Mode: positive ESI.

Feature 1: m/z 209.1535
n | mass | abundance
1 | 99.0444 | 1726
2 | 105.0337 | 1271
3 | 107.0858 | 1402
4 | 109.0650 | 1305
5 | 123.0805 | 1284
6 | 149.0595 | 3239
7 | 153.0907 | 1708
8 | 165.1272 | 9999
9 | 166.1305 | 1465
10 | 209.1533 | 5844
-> The ion is C13H21O2+. Estimated probability 1.00. RT 190 s.
Peak assignments: 99.0444 C5H7O2+; 105.0337 C7H5O+; 107.0858 C8H11+; 109.0650 C7H9O+; 123.0805 C8H11O+ (C5H10O lost); 153.0907 C9H13O2+ (C4H8 lost); 165.1272 C11H17O+ (C2H4O lost); 209.1533 C13H21O2+ (precursor)

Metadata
Listed for the study as a whole: Homo sapiens, environmental samples
Mass spectrometer: Orbitrap (Q-Exactive)
Preparation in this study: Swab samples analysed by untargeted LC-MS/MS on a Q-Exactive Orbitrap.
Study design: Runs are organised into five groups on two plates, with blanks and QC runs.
This injection: material: swab
Accession: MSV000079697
